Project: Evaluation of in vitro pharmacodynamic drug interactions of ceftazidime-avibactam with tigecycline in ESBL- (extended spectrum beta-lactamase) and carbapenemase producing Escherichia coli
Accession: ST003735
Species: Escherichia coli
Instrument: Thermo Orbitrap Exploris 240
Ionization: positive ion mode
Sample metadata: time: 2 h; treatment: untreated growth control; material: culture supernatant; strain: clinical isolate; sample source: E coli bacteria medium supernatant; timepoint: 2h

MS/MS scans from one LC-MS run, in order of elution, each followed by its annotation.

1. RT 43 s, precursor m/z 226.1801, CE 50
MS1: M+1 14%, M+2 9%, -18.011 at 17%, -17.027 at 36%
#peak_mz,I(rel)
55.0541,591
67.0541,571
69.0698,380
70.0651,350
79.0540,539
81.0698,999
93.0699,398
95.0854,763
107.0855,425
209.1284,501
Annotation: Composition C13H24NO2+; not identified further.
Peak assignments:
107.0855 = C8H11+
95.0854 = C7H11+
93.0699 = C7H9+
81.0698 = C6H9+
79.0540 = C6H7+
70.0651 = C4H8N+
69.0698 = C5H9+
67.0541 = C5H7+
55.0541 = C4H7+

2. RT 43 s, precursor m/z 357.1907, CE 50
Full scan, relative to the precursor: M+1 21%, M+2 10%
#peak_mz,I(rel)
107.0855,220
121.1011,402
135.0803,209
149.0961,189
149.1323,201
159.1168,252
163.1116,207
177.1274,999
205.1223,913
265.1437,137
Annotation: C18H29O7+; most likely C18H28O7 as [M+H]+. No structure assigned.
Peak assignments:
265.1437 = C15H21O4+ (C3H8O3 lost)
205.1223 = C13H17O2+
177.1274 = C12H17O+
163.1116 = C11H15O+
159.1168 = C12H15+
149.1323 = C11H17+
149.0961 = C10H13O+
135.0803 = C9H11O+
121.1011 = C9H13+
107.0855 = C8H11+

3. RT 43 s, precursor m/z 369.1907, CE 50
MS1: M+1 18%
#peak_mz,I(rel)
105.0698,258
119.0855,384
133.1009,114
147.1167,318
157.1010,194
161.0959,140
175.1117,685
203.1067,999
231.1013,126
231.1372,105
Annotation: C19H29O7+; most likely C19H28O7 as [M+H]+. No structure assigned.
Peak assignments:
231.1372 = C15H19O2+
203.1067 = C13H15O2+
175.1117 = C12H15O+
161.0959 = C11H13O+
157.1010 = C12H13+
147.1167 = C11H15+
133.1009 = C10H13+
119.0855 = C9H11+
105.0698 = C8H9+

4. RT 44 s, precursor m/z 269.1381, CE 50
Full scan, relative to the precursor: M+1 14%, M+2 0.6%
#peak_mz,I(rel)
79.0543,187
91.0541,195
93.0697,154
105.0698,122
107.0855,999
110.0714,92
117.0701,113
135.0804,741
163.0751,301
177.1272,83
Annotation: Composition C14H21O5+; not identified further.
Peak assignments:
177.1272 = C12H17O+ (C2H4O4 lost)
163.0751 = C10H11O2+
135.0804 = C9H11O+
117.0701 = C9H9+
107.0855 = C8H11+
105.0698 = C8H9+
93.0697 = C7H9+
91.0541 = C7H7+
79.0543 = C6H7+

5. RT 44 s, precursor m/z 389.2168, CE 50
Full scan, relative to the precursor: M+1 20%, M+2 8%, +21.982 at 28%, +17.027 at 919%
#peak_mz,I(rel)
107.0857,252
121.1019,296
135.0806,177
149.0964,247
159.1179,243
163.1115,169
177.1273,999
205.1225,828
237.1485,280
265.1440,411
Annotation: C19H33O8+; most likely C19H32O8 as [M+H]+. No structure assigned. Likely class: Carboxylic acids and derivatives.
Peak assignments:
237.1485 = C14H21O3+
205.1225 = C13H17O2+
177.1273 = C12H17O+
163.1115 = C11H15O+
149.0964 = C10H13O+
135.0806 = C9H11O+
121.1019 = C9H13+
107.0857 = C8H11+

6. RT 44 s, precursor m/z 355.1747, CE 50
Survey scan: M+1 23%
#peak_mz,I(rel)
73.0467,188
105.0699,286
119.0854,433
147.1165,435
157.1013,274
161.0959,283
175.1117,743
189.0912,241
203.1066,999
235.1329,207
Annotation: C18H27O7+; most likely C18H26O7 as [M+H]+. No structure assigned.
Peak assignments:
235.1329 = C14H19O3+
203.1066 = C13H15O2+
189.0912 = C12H13O2+
175.1117 = C12H15O+
161.0959 = C11H13O+
157.1013 = C12H13+
147.1165 = C11H15+
119.0854 = C9H11+
105.0699 = C8H9+

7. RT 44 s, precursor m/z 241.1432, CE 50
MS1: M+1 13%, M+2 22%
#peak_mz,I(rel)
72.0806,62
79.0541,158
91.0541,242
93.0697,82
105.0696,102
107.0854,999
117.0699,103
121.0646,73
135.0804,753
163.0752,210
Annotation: C13H21O4+; most likely C13H20O4 as [M+H]+. No structure assigned.
Structure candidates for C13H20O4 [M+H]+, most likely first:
CCOC(=O)C(C)=CC1C(C(=O)OC)C1(C)C 0.12
1-O-ethyl 9-O-methyl (2E,7E)-2-methylnona-2,7-dienedioate, CCOC(=O)C(C)=CCCCC=CC(=O)OC 0.06
CCOC(=O)C1C(C=C(C)C(=O)OC)C1(C)C 0.05
CCOC(=O)C(C)=CC=CCC(C)C(=O)OC 0.04
not listed 0.73
Peak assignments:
163.0752 = C10H11O2+ (C3H10O2 lost)
135.0804 = C9H11O+
121.0646 = C8H9O+
117.0699 = C9H9+
107.0854 = C8H11+
105.0696 = C8H9+
93.0697 = C7H9+
91.0541 = C7H7+
79.0541 = C6H7+

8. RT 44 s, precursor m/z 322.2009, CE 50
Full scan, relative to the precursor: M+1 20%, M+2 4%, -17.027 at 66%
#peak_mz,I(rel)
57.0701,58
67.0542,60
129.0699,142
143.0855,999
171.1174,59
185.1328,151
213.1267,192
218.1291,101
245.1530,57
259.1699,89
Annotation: C18H28NO4+; most likely C18H24O4 as [M+NH4]+. No structure assigned.
Peak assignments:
259.1699 = C17H23O2+ (CH5NO2 lost)
245.1530 = C16H21O2+ (C2H7NO2 lost)
218.1291 = C14H18O2+•
213.1267 = C15H17O+
185.1328 = C14H17+
171.1174 = C13H15+
143.0855 = C11H11+
129.0699 = C10H9+
67.0542 = C5H7+
57.0701 = C4H9+

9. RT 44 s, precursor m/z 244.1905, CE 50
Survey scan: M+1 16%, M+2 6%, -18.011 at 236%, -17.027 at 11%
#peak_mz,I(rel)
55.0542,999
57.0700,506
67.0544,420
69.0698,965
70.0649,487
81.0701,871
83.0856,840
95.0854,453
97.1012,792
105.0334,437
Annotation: C13H26NO3+; most likely C13H25NO3 as [M+H]+. No structure assigned.
Peak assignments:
105.0334 = C7H5O+
97.1012 = C7H13+
95.0854 = C7H11+
83.0856 = C6H11+
81.0701 = C6H9+
70.0649 = C4H8N+
69.0698 = C5H9+
67.0544 = C5H7+
57.0700 = C4H9+
55.0542 = C4H7+

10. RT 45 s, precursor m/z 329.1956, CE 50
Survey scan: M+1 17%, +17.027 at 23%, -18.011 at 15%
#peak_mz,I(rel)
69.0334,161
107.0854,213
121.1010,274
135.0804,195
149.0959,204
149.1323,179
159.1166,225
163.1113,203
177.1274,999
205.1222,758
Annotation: C17H29O6+; most likely C17H28O6 as [M+H]+. No structure assigned.
Peak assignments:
177.1274 = C12H17O+
163.1113 = C11H15O+
159.1166 = C12H15+
149.1323 = C11H17+
149.0959 = C10H13O+
135.0804 = C9H11O+
121.1010 = C9H13+
107.0854 = C8H11+
69.0334 = C4H5O+

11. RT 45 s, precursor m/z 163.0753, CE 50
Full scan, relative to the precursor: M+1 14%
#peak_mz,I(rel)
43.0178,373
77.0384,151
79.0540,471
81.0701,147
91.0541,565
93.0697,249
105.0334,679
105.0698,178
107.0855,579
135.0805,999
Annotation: Composition C10H11O2+; not identified further. Possibly formed in the source. Possibly an in-source product of 7.
Peak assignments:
135.0805 = C9H11O+ (CO lost)
107.0855 = C8H11+ (C2O2 lost)
105.0698 = C8H9+ (C2H2O2 lost)
105.0334 = C7H5O+ (C3H6O lost)
93.0697 = C7H9+ (C3H2O2 lost)
91.0541 = C7H7+ (C3H4O2 lost)
81.0701 = C6H9+ (C4H2O2 lost)
79.0540 = C6H7+ (C4H4O2 lost)
77.0384 = C6H5+ (C4H6O2 lost)
43.0178 = C2H3O+

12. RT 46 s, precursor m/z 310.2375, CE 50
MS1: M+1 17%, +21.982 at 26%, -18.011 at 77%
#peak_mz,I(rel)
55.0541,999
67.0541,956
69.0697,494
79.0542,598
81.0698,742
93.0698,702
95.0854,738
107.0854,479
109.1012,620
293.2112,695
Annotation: Composition C18H32NO3+; not identified further.
Peak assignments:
293.2112 = C18H29O3+ (NH3 lost)
109.1012 = C8H13+
107.0854 = C8H11+
95.0854 = C7H11+
93.0698 = C7H9+
81.0698 = C6H9+
79.0542 = C6H7+
69.0697 = C5H9+
67.0541 = C5H7+
55.0541 = C4H7+

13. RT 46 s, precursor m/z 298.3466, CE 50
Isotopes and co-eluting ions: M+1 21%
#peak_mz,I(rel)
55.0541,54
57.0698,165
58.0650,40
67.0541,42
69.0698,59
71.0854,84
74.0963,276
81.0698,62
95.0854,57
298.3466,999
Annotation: Composition C20H44N+; not identified further.
Structure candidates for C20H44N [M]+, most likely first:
Ethyl-hexadecyl-dimethylammonium, CCCCCCCCCCCCCCCC[N+](C)(C)CC 0.15
not listed 0.85
Peak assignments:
298.3466 = C20H44N+ (precursor)
74.0963 = C4H12N+
71.0854 = C5H11+
69.0698 = C5H9+
58.0650 = C3H8N+
57.0698 = C4H9+
55.0541 = C4H7+

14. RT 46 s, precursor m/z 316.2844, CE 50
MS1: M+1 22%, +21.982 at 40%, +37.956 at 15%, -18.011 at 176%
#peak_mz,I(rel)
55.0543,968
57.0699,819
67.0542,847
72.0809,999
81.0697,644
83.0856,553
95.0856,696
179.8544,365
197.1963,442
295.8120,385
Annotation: Composition C18H38NO3+; not identified further.
Peak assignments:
95.0856 = C7H11+
83.0856 = C6H11+
81.0697 = C6H9+
72.0809 = C4H10N+
67.0542 = C5H7+
57.0699 = C4H9+
55.0543 = C4H7+

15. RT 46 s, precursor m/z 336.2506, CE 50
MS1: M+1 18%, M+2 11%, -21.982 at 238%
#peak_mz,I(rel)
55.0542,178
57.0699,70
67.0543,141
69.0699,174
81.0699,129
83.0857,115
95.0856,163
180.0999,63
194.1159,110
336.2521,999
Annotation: Composition C18H35NNaO3+; not identified further. This ion alone may not settle the call.
Peak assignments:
336.2521 = C18H35NNaO3+ (precursor)
180.0999 = C8H15NNaO2+
95.0856 = C7H11+
83.0857 = C6H11+
81.0699 = C6H9+
69.0699 = C5H9+
67.0543 = C5H7+
57.0699 = C4H9+
55.0542 = C4H7+

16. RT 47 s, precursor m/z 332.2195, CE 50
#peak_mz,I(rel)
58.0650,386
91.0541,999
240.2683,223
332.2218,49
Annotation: Composition C18H31NNaO3+; not identified further. This ion alone may not settle the call.
Peak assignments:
332.2218 = C18H31NNaO3+ (precursor)
91.0541 = C7H7+
58.0650 = C3H8N+

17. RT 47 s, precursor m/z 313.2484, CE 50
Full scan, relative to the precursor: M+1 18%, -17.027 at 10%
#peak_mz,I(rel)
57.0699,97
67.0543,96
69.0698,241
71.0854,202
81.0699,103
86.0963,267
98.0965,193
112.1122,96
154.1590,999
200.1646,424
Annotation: Composition C17H33N2O3+; not identified further. Likely class: Carboxylic acids and derivatives.
Peak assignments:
200.1646 = C11H22NO2+
154.1590 = C10H20N+
112.1122 = C7H14N+
98.0965 = C6H12N+
86.0963 = C5H12N+
81.0699 = C6H9+
71.0854 = C5H11+
69.0698 = C5H9+
67.0543 = C5H7+
57.0699 = C4H9+

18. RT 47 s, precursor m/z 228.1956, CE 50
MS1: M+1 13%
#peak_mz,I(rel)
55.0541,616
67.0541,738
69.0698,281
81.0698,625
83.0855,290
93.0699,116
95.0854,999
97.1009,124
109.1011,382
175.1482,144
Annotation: Composition C13H26NO2+; not identified further.
Peak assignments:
175.1482 = C13H19+ (2 H2O + NH3 lost)
109.1011 = C8H13+
97.1009 = C7H13+
95.0854 = C7H11+
93.0699 = C7H9+
83.0855 = C6H11+
81.0698 = C6H9+
69.0698 = C5H9+
67.0541 = C5H7+
55.0541 = C4H7+

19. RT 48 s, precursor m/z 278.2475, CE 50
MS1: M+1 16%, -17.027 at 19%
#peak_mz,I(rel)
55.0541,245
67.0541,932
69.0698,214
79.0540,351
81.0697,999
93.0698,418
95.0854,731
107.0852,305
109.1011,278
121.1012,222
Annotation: Composition C18H32NO+; not identified further.
Peak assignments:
121.1012 = C9H13+
109.1011 = C8H13+
107.0852 = C8H11+
95.0854 = C7H11+
93.0698 = C7H9+
81.0697 = C6H9+
79.0540 = C6H7+
69.0698 = C5H9+
67.0541 = C5H7+
55.0541 = C4H7+

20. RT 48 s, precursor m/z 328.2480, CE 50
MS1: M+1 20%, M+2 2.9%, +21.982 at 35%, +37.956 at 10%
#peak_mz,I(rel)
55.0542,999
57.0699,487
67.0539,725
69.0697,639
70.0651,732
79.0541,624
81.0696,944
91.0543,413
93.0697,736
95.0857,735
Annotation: Composition C18H34NO4+; not identified further.
Structure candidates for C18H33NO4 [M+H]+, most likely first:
10-nitrooleic acid, CCCCCCCCC(=CCCCCCCCC(=O)O)[N+](=O)[O-] 0.27
9-nitrooctadecenoic acid, CCCCCCCCC=C(CCCCCCCC(=O)O)[N+](=O)[O-] 0.07
not listed 0.66
Peak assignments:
95.0857 = C7H11+
93.0697 = C7H9+
91.0543 = C7H7+
81.0696 = C6H9+
79.0541 = C6H7+
70.0651 = C4H8N+
69.0697 = C5H9+
67.0539 = C5H7+
57.0699 = C4H9+
55.0542 = C4H7+

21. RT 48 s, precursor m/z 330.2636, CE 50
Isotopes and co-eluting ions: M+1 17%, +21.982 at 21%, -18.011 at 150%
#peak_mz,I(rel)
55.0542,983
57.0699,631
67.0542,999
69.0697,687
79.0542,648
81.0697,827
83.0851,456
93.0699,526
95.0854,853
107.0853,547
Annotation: Composition C18H36NO4+; not identified further.
Peak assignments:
107.0853 = C8H11+
95.0854 = C7H11+
93.0699 = C7H9+
83.0851 = C6H11+
81.0697 = C6H9+
79.0542 = C6H7+
69.0697 = C5H9+
67.0542 = C5H7+
57.0699 = C4H9+
55.0542 = C4H7+

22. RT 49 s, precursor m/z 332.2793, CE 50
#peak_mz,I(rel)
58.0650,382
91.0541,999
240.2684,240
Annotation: Composition C18H38NO4+; not identified further. Likely class: Fatty Acyls.
Peak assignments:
240.2684 = C16H34N+ (C2H4O4 lost)
91.0541 = C7H7+

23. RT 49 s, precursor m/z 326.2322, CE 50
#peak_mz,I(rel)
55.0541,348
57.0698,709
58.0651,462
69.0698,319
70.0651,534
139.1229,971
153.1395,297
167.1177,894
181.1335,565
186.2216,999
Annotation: Composition C18H32NO4+; not identified further. This ion alone may not settle the call.
Peak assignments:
186.2216 = C12H28N+
70.0651 = C4H8N+
69.0698 = C5H9+
58.0651 = C3H8N+
57.0698 = C4H9+
55.0541 = C4H7+

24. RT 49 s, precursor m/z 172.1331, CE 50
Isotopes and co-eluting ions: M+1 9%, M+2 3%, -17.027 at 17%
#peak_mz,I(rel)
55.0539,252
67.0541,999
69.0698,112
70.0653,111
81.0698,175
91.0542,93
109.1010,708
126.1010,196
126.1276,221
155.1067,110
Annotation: Composition C9H18NO2+; not identified further.
Peak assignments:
155.1067 = C9H15O2+ (NH3 lost)
109.1010 = C8H13+ (CH5NO2 lost)
91.0542 = C7H7+ (C2H11NO2 lost)
81.0698 = C6H9+ (C3H9NO2 lost)
69.0698 = C5H9+
67.0541 = C5H7+
55.0539 = C4H7+

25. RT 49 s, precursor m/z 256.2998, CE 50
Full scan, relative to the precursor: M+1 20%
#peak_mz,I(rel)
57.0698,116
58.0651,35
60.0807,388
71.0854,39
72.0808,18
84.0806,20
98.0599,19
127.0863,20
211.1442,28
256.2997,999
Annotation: Trimethyltetradecylammonium, CCCCCCCCCCCCCC[N+](C)(C)C or a close isomer (C17H38N, [M]+). Likely class: Organonitrogen compounds.
Structure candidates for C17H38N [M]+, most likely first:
Trimethyltetradecylammonium, CCCCCCCCCCCCCC[N+](C)(C)C 0.91
not listed 0.09
Peak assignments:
256.2997 = C17H38N+ (precursor)
72.0808 = C4H10N+
71.0854 = C5H11+
60.0807 = C3H10N+
58.0651 = C3H8N+
57.0698 = C4H9+

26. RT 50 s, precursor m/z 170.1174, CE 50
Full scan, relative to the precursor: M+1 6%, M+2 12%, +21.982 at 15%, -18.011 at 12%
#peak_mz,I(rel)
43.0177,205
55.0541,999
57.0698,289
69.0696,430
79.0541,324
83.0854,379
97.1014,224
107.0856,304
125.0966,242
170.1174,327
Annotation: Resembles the [M+H-H2O]+ spectrum of Azelaic acid (O=C(O)CCCCCCCC(=O)O, m/z 171.1016); the precursor differs by +HN -O. Ion formula C9H16NO2+. The formula is firmer than the structure.
Peak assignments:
170.1174 = C9H16NO2+ (precursor)
125.0966 = C8H13O+ (CH3NO lost)
107.0856 = C8H11+ (CH5NO2 lost)
97.1014 = C7H13+ (C2H3NO2 lost)
83.0854 = C6H11+ (C3H5NO2 lost)
79.0541 = C6H7+ (C3H9NO2 lost)
69.0696 = C5H9+
55.0541 = C4H7+

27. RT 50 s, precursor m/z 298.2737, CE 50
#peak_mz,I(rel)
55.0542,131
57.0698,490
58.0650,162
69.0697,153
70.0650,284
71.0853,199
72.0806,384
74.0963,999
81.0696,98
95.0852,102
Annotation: Composition C18H36NO2+; not identified further.
Peak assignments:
95.0852 = C7H11+
81.0696 = C6H9+
74.0963 = C4H12N+
72.0806 = C4H10N+
71.0853 = C5H11+
70.0650 = C4H8N+
69.0697 = C5H9+
58.0650 = C3H8N+
57.0698 = C4H9+
55.0542 = C4H7+

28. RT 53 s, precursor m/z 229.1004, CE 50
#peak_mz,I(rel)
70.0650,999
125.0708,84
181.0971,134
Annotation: C10H17N2O2S+; most likely C10H16N2O2S as [M+H]+. No structure assigned. Likely class: Carboxylic acids and derivatives.
Structure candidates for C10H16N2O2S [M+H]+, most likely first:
cyclo(methionylpropyl), CSCCC1NC(=O)C2CCCN2C1=O 0.49
not listed 0.51
Peak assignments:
181.0971 = C9H13N2O2+ (CH4S lost)
125.0708 = C6H9N2O+
70.0650 = C4H8N+

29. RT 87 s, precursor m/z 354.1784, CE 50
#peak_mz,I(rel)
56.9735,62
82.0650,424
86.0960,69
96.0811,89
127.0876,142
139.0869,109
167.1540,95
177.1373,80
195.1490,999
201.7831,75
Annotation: C15H29KN3O4+; most likely C15H29N3O4 as [M+K]+. No structure assigned. This ion alone may not settle the call.
Peak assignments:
195.1490 = C11H19N2O+
167.1540 = C10H19N2+
139.0869 = C7H11N2O+
96.0811 = C6H10N+
86.0960 = C5H12N+
82.0650 = C5H8N+
56.9735 = H2KO+

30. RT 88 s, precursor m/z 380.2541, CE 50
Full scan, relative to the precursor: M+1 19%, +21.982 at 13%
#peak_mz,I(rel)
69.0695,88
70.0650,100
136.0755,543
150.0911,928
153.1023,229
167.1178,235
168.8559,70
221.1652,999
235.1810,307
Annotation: Tentative composition C20H34N3O4+.
Peak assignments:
235.1810 = C14H23N2O+
221.1652 = C13H21N2O+
167.1178 = C9H15N2O+
153.1023 = C8H13N2O+
150.0911 = C9H12NO+
136.0755 = C8H10NO+
70.0650 = C4H8N+
69.0695 = C5H9+

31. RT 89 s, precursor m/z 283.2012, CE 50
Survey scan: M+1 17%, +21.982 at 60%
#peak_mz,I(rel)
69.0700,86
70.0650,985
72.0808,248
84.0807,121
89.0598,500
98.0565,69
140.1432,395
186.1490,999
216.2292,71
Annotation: C15H27N2O3+; most likely C15H26N2O3 as [M+H]+. No structure assigned. Likely class: Carboxylic acids and derivatives.
Peak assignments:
186.1490 = C10H20NO2+ (C5H7NO lost)
140.1432 = C9H18N+
84.0807 = C5H10N+
72.0808 = C4H10N+
70.0650 = C4H8N+
69.0700 = C5H9+

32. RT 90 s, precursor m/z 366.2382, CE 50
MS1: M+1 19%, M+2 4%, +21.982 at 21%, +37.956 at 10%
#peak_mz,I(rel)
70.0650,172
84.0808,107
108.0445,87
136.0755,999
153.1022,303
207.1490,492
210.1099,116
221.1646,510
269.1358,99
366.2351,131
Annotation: Composition C19H32N3O4+; not identified further. This ion alone may not settle the call.
Peak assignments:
366.2351 = C19H32N3O4+ (precursor)
221.1646 = C13H21N2O+
207.1490 = C12H19N2O+
153.1022 = C8H13N2O+
136.0755 = C8H10NO+
108.0445 = C6H6NO+
84.0808 = C5H10N+
70.0650 = C4H8N+

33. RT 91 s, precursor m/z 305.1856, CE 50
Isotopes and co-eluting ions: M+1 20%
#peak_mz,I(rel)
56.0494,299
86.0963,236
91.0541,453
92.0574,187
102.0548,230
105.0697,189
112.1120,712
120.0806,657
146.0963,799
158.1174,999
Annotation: Tentative composition C17H25N2O3+. Likely class: Carboxylic acids and derivatives.
Structure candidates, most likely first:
Ethylaminobenzylmethylcarbonyl group, CCCCC(C(=O)O)N1CCNC(Cc2ccccc2)C1=O as [M+H]+ 0.22
CC(C)CC(NCCNC(Cc1ccccc1)C(=O)O)C(=O)O as [M+H-H2O]+ (in silico) 0.04
not listed 0.74
Peak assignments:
158.1174 = C8H16NO2+
146.0963 = C10H12N+
120.0806 = C8H10N+
112.1120 = C7H14N+
105.0697 = C8H9+
102.0548 = C4H8NO2+
91.0541 = C7H7+
86.0963 = C5H12N+
56.0494 = C3H6N+

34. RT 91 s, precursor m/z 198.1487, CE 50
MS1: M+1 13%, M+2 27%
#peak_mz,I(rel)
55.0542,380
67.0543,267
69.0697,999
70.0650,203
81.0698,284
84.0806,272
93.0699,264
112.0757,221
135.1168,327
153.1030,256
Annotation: Composition C11H20NO2+; not identified further.
Peak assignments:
135.1168 = C10H15+ (CH5NO2 lost)
112.0757 = C6H10NO+ (C5H10O lost)
93.0699 = C7H9+
84.0806 = C5H10N+
81.0698 = C6H9+
70.0650 = C4H8N+
69.0697 = C5H9+
67.0543 = C5H7+
55.0542 = C4H7+

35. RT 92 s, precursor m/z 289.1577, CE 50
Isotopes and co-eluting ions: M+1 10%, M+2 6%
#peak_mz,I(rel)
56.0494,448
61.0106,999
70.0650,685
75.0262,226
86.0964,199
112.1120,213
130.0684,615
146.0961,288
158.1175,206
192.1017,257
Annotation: C13H25N2O3S+; most likely C13H24N2O3S as [M+H]+. No structure assigned. Likely class: Carboxylic acids and derivatives.
Peak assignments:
192.1017 = C11H14NO2+ (C2H11NOS lost)
158.1175 = C8H16NO2+
146.0961 = C10H12N+
130.0684 = C6H12NS+
112.1120 = C7H14N+
86.0964 = C5H12N+
75.0262 = C3H7S+
70.0650 = C4H8N+
61.0106 = C2H5S+
56.0494 = C3H6N+

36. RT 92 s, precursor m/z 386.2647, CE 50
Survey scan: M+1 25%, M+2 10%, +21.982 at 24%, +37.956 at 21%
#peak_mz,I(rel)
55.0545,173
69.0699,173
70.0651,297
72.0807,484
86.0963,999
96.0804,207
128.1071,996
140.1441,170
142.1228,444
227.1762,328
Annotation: C19H36N3O5+; most likely C19H35N3O5 as [M+H]+. No structure assigned.
Peak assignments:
142.1228 = C8H16NO+
140.1441 = C9H18N+
128.1071 = C7H14NO+
96.0804 = C6H10N+
86.0963 = C5H12N+
72.0807 = C4H10N+
70.0651 = C4H8N+
69.0699 = C5H9+
55.0545 = C4H7+

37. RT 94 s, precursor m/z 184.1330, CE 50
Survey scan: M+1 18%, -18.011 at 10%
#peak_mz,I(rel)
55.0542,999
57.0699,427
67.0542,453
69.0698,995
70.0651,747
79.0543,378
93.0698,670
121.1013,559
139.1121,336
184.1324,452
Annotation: Composition C10H18NO2+; not identified further.
Peak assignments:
184.1324 = C10H18NO2+ (precursor)
139.1121 = C9H15O+ (CH3NO lost)
121.1013 = C9H13+ (CH5NO2 lost)
93.0698 = C7H9+ (C3H9NO2 lost)
79.0543 = C6H7+
70.0651 = C4H8N+
69.0698 = C5H9+
67.0542 = C5H7+
57.0699 = C4H9+
55.0542 = C4H7+

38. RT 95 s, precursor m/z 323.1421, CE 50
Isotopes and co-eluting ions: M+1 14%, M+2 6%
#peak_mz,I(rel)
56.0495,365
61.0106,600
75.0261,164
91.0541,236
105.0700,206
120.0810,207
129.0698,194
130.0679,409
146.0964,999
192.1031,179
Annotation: C16H23N2O3S+; most likely C16H22N2O3S as [M+H]+. No structure assigned. Likely class: Carboxylic acids and derivatives.
Peak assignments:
146.0964 = C10H12N+
130.0679 = C6H12NS+
129.0698 = C10H9+
120.0810 = C8H10N+
105.0700 = C8H9+
91.0541 = C7H7+
75.0261 = C3H7S+
61.0106 = C2H5S+
56.0495 = C3H6N+
